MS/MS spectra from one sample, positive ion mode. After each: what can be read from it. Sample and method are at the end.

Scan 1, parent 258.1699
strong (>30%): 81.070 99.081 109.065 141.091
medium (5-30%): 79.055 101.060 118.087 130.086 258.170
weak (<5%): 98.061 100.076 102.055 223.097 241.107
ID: The ion is C13H24NO4+. RT 3.9 min.
Peak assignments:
79.055 = C6H7+ loss of C7H17NO4
81.070 = C6H9+ loss of C7H15NO4
99.081 = C6H11O+ loss of C7H13NO3
100.076 = C5H10NO+ loss of C8H14O3
101.060 = C5H9O2+ loss of C8H15NO2
109.065 = C7H9O+ loss of C6H15NO3
118.087 = C5H12NO2+ loss of C8H12O2
130.086 = C6H12NO2+ loss of C7H12O2
141.091 = C8H13O2+ loss of C5H11NO2
258.170 = C13H24NO4+ precursor

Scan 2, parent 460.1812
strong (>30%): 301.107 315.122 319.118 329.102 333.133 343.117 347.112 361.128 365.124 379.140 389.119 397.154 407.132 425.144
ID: The ion is C20H30NO11+. RT 4.2 min.
Peak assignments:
301.107 = C17H17O5+ loss of C3H13NO6
315.122 = C18H19O5+ loss of C2H11NO6
319.118 = C17H19O6+ loss of C3H11NO5
329.102 = C18H17O6+ loss of C2H13NO5
333.133 = C18H21O6+ loss of C2H9NO5
343.117 = C19H19O6+ loss of CH11NO5
347.112 = C18H19O7+ loss of C2H11NO4
361.128 = C19H21O7+ loss of CH9NO4
365.124 = C18H21O8+ loss of C2H9NO3
379.140 = C19H23O8+ loss of CH7NO3
425.144 = C20H25O10+ loss of H2O + NH3

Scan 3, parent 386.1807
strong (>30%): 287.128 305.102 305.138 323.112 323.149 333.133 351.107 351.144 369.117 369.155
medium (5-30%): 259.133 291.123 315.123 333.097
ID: The ion is C18H28NO8+. RT 4.4 min.
Peak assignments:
259.133 = C16H19O3+ loss of C2H9NO5
287.128 = C17H19O4+ loss of CH9NO4
291.123 = C16H19O5+ loss of C2H9NO3
305.102 = C16H17O6+ loss of C2H11NO2
305.138 = C17H21O5+ loss of CH7NO3
315.123 = C18H19O5+ loss of H9NO3
323.112 = C16H19O7+ loss of C2H9NO
323.149 = C17H23O6+ loss of CH5NO2
333.133 = C18H21O6+ loss of 2 H2O + NH3
351.144 = C18H23O7+ loss of H2O + NH3
369.155 = C18H25O8+ loss of NH3

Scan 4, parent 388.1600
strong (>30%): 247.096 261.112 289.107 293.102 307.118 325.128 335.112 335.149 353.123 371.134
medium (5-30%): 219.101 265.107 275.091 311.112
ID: C17H26NO9+; most likely C17H22O9 as [M+NH4]+. No structure assigned. Likely class: Prenol lipids. RT 4.2 min.
Peak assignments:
219.101 = C13H15O3+ loss of C4H11NO6
247.096 = C14H15O4+ loss of C3H11NO5
261.112 = C15H17O4+ loss of C2H9NO5
265.107 = C14H17O5+ loss of C3H9NO4
275.091 = C15H15O5+ loss of C2H11NO4
289.107 = C16H17O5+ loss of CH9NO4
293.102 = C15H17O6+ loss of C2H9NO3
307.118 = C16H19O6+ loss of CH7NO3
311.112 = C15H19O7+ loss of C2H7NO2
325.128 = C16H21O7+ loss of CH5NO2
335.112 = C17H19O7+ loss of 2 H2O + NH3
353.123 = C17H21O8+ loss of H2O + NH3
371.134 = C17H23O9+ loss of NH3

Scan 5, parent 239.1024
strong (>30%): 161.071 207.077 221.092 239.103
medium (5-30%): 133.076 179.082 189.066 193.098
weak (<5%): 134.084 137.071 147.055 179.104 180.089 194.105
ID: C11H15N2O4+; most likely C11H14N2O4 as [M+H]+. No structure assigned. RT 4.1 min.
Peak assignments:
133.076 = C8H9N2+ loss of C3H6O4
137.071 = C7H9N2O+ loss of C4H6O3
147.055 = C8H7N2O+ loss of C3H8O3
161.071 = C9H9N2O+ loss of C2H6O3
179.082 = C9H11N2O2+ loss of C2H4O2
180.089 = C9H12N2O2+•
189.066 = C10H9N2O2+ loss of CH6O2
193.098 = C10H13N2O2+ loss of CH2O2
207.077 = C10H11N2O3+ loss of CH4O
221.092 = C11H13N2O3+ loss of H2O
239.103 = C11H15N2O4+ precursor
Ranked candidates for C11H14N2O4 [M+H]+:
3-[5-(3-methoxy-3-oxopropyl)pyrazin-2-yl]propanoic acid, COC(=O)CCc1cnc(CCC(=O)O)cn1: 0.18
something else: 0.82

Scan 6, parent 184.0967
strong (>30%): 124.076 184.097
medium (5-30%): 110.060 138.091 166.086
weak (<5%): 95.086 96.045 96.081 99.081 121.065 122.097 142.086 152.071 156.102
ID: The ion is C9H14NO3+. RT 3.9 min.
Peak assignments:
96.081 = C6H10N+ loss of C3H4O3
110.060 = C6H8NO+ loss of C3H6O2
124.076 = C7H10NO+ loss of C2H4O2
138.091 = C8H12NO+ loss of CH2O2
166.086 = C9H12NO2+ loss of H2O
184.097 = C9H14NO3+ precursor

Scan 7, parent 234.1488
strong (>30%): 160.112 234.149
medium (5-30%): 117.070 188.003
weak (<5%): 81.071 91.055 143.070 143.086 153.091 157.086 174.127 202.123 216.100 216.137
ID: The ion is C14H20NO2+. RT 4.3 min.
Peak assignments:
117.070 = C9H9+ loss of C5H11NO2
160.112 = C11H14N+ loss of C3H6O2
202.123 = C13H16NO+ loss of CH4O
234.149 = C14H20NO2+ precursor

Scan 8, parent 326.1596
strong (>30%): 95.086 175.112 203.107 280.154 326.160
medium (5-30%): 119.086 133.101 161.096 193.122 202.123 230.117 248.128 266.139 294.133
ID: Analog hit: 3-Pyrrolidineacetic acid, 2-carboxy-4-[(1Z,3E,5R)-5-carboxy-1-methyl-1,3-hexadien-1-yl]-, (2S,3S,4S)- | CC(=CC=CC(C)C(=O)O)C1CNC(C(=O)O)C1CC(=O)O | [M+H]+ | delta +14.0157 | +CH2. Likely C16H23NO6, observed as [M+H]+. Likely change: one more CH2 (methylated form or homolog). Treat the relationship as a lead only. RT 4.4 min.
Peak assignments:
95.086 = C7H11+
119.086 = C9H11+
161.096 = C11H13O+ loss of C5H11NO5
175.112 = C12H15O+ loss of C4H9NO5
193.122 = C12H17O2+ loss of C4H7NO4
202.123 = C13H16NO+ loss of C3H8O5
203.107 = C13H15O2+ loss of C3H9NO4
230.117 = C14H16NO2+ loss of C2H8O4
248.128 = C14H18NO3+ loss of C2H6O3
266.139 = C14H20NO4+ loss of C2H4O2
280.154 = C15H22NO4+ loss of CH2O2
294.133 = C15H20NO5+ loss of CH4O
326.160 = C16H24NO6+ precursor

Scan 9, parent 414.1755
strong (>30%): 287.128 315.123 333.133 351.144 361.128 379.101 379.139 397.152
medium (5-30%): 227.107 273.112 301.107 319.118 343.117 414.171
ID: C19H28NO9+; most likely C19H24O9 as [M+NH4]+. No structure assigned. RT 4.2 min.
Peak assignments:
227.107 = C15H15O2+ loss of C4H13NO7
273.112 = C16H17O4+ loss of C3H11NO5
287.128 = C17H19O4+ loss of C2H9NO5
301.107 = C17H17O5+ loss of C2H11NO4
315.123 = C18H19O5+ loss of CH9NO4
319.118 = C17H19O6+ loss of C2H9NO3
333.133 = C18H21O6+ loss of CH7NO3
343.117 = C19H19O6+ loss of H9NO3
351.144 = C18H23O7+ loss of CH5NO2
361.128 = C19H21O7+ loss of 2 H2O + NH3
379.139 = C19H23O8+ loss of H2O + NH3
397.152 = C19H25O9+ loss of NH3

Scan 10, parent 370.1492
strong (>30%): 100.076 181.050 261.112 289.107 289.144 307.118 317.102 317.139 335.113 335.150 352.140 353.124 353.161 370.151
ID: The ion is C17H24NO8+. RT 4.1 min.
Peak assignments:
181.050 = C9H9O4+ loss of C8H15NO4
261.112 = C15H17O4+ loss of C2H7NO4
289.107 = C16H17O5+ loss of CH7NO3
307.118 = C16H19O6+ loss of CH5NO2
317.102 = C17H17O6+ loss of 2 H2O + NH3
335.113 = C17H19O7+ loss of H2O + NH3
352.140 = C17H22NO7+ loss of H2O
353.124 = C17H21O8+ loss of NH3
370.151 = C17H24NO8+ precursor

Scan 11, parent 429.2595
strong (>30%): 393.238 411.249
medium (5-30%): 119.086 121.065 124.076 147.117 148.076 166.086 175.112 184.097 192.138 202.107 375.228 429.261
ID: C21H37N2O7+; most likely C21H36N2O7 as [M+H]+. No structure assigned. RT 4.1 min.
Peak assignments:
119.086 = C9H11+
121.065 = C8H9O+
124.076 = C7H10NO+
147.117 = C11H15+
148.076 = C9H10NO+
166.086 = C9H12NO2+
175.112 = C12H15O+
184.097 = C9H14NO3+
192.138 = C12H18NO+
202.107 = C9H16NO4+
375.228 = C21H31N2O4+ loss of 3 H2O
393.238 = C21H33N2O5+ loss of 2 H2O
411.249 = C21H35N2O6+ loss of H2O
429.261 = C21H37N2O7+ precursor

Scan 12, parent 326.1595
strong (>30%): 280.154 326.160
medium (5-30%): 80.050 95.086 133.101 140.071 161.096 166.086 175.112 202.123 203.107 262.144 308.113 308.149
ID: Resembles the [M+H]+ spectrum of 3-Pyrrolidineacetic acid, 2-carboxy-4-[(1Z,3E,5R)-5-carboxy-1-methyl-1,3-hexadien-1-yl]-, (2S,3S,4S)- (CC(=CC=CC(C)C(=O)O)C1CNC(C(=O)O)C1CC(=O)O, m/z 312.1442); the precursor differs by +CH2. So [M+H]+ of C16H23NO6. The link is tentative. RT 4.0 min.
Peak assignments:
80.050 = C5H6N+
95.086 = C7H11+
140.071 = C7H10NO2+ loss of C9H14O4
161.096 = C11H13O+ loss of C5H11NO5
166.086 = C9H12NO2+ loss of C7H12O4
175.112 = C12H15O+ loss of C4H9NO5
202.123 = C13H16NO+ loss of C3H8O5
203.107 = C13H15O2+ loss of C3H9NO4
262.144 = C15H20NO3+ loss of CH2O2 + H2O
280.154 = C15H22NO4+ loss of CH2O2
308.149 = C16H22NO5+ loss of H2O
326.160 = C16H24NO6+ precursor

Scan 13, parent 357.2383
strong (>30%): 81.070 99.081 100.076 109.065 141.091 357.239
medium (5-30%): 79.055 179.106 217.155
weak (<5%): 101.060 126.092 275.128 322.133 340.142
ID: The ion is C18H33N2O5+. RT 4.1 min.
Peak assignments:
79.055 = C6H7+
81.070 = C6H9+
99.081 = C6H11O+
100.076 = C5H10NO+
101.060 = C5H9O2+
109.065 = C7H9O+
126.092 = C7H12NO+
141.091 = C8H13O2+
179.106 = C11H15O2+ loss of C7H18N2O3
217.155 = C10H21N2O3+ loss of C8H12O2
357.239 = C18H33N2O5+ precursor

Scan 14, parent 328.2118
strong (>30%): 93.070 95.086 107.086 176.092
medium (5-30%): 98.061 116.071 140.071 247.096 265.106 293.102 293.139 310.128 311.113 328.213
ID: Tentative composition C17H30NO5+. RT 4.1 min.
Peak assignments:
93.070 = C7H9+
95.086 = C7H11+
98.061 = C5H8NO+
107.086 = C8H11+
116.071 = C5H10NO2+
140.071 = C7H10NO2+ loss of C10H20O3
176.092 = C7H14NO4+ loss of C10H16O
328.213 = C17H30NO5+ precursor

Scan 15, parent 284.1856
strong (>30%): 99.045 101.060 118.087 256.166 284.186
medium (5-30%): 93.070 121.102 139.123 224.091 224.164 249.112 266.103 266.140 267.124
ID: The ion is C15H26NO4+. RT 4.0 min.
Peak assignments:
93.070 = C7H9+ loss of C8H17NO4
99.045 = C5H7O2+ loss of C10H19NO2
101.060 = C5H9O2+ loss of C10H17NO2
118.087 = C5H12NO2+ loss of C10H14O2
121.102 = C9H13+ loss of C6H13NO4
224.164 = C13H22NO2+ loss of C2H4O2
284.186 = C15H26NO4+ precursor

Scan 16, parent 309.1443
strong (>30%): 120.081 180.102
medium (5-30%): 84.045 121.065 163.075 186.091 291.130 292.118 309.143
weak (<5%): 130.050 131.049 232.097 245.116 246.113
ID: The ion is C15H21N2O5+. RT 4.1 min.
Peak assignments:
84.045 = C4H6NO+
120.081 = C8H10N+ loss of C7H11NO5
121.065 = C8H9O+ loss of C7H12N2O4
130.050 = C5H8NO3+ loss of C10H13NO2
163.075 = C10H11O2+ loss of C5H10N2O3
180.102 = C10H14NO2+ loss of C5H7NO3
186.091 = C12H12NO+ loss of C3H9NO4
232.097 = C13H14NO3+ loss of C2H7NO2
292.118 = C15H18NO5+ loss of NH3
309.143 = C15H21N2O5+ precursor

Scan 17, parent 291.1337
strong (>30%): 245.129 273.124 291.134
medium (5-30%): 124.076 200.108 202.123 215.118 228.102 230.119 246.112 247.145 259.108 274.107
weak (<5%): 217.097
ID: The ion is C15H19N2O4+. RT 4.0 min.
Peak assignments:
124.076 = C7H10NO+ loss of C8H9NO3
200.108 = C13H14NO+ loss of C2H5NO3
202.123 = C13H16NO+ loss of C2H3NO3
215.118 = C13H15N2O+ loss of C2H4O3
217.097 = C12H13N2O2+ loss of C3H6O2
228.102 = C14H14NO2+ loss of CH5NO2
230.119 = C14H16NO2+ loss of CH3NO2
245.129 = C14H17N2O2+ loss of CH2O2
246.112 = C14H16NO3+ loss of CH3NO
247.145 = C14H19N2O2+ loss of CO2
259.108 = C14H15N2O3+ loss of CH4O
273.124 = C15H17N2O3+ loss of H2O
274.107 = C15H16NO4+ loss of NH3
291.134 = C15H19N2O4+ precursor

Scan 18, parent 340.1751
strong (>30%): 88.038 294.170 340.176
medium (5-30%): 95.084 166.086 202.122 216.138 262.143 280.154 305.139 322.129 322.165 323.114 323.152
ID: C17H26NO6+; most likely C17H25NO6 as [M+H]+. No structure assigned. Likely class: Carboxylic acids and derivatives. RT 4.3 min.
Peak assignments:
166.086 = C9H12NO2+ loss of C8H14O4
202.122 = C13H16NO+ loss of C4H10O5
216.138 = C14H18NO+ loss of C3H8O5
262.143 = C15H20NO3+ loss of C2H6O3
280.154 = C15H22NO4+ loss of C2H4O2
294.170 = C16H24NO4+ loss of CH2O2
305.139 = C17H21O5+ loss of H2O + NH3
322.165 = C17H24NO5+ loss of H2O
340.176 = C17H26NO6+ precursor

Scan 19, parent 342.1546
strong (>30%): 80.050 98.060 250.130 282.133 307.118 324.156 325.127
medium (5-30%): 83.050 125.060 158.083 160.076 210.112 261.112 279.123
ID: The ion is C16H24NO7+. RT 4.0 min.
Peak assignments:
80.050 = C5H6N+
83.050 = C5H7O+
98.060 = C5H8NO+
125.060 = C7H9O2+
160.076 = C10H10NO+ loss of C6H14O6
210.112 = C11H16NO3+ loss of C5H8O4
250.130 = C10H20NO6+ loss of C6H4O
261.112 = C15H17O4+ loss of CH7NO3
279.123 = C15H19O5+ loss of CH5NO2
282.133 = C14H20NO5+ loss of C2H4O2
307.118 = C16H19O6+ loss of H2O + NH3

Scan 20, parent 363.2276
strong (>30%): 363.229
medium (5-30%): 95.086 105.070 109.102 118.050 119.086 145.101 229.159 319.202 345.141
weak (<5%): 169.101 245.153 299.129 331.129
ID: The ion is C20H31N2O4+. RT 4.2 min.
Peak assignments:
95.086 = C7H11+
105.070 = C8H9+
109.102 = C8H13+
118.050 = C4H8NO3+
119.086 = C9H11+
169.101 = C13H13+ loss of C7H18N2O4
229.159 = C16H21O+ loss of C4H10N2O3
245.153 = C16H21O2+ loss of C4H10N2O2
319.202 = C18H27N2O3+ loss of C2H4O
363.229 = C20H31N2O4+ precursor

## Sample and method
Source given for the study: environmental samples
MS platform: Q Exactive
Study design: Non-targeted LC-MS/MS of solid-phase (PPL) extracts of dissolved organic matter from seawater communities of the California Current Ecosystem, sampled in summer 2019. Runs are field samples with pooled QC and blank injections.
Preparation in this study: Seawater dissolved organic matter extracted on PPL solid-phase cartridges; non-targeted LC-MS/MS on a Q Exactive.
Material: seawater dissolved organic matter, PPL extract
Extract: PPL solid-phase extraction
Setting: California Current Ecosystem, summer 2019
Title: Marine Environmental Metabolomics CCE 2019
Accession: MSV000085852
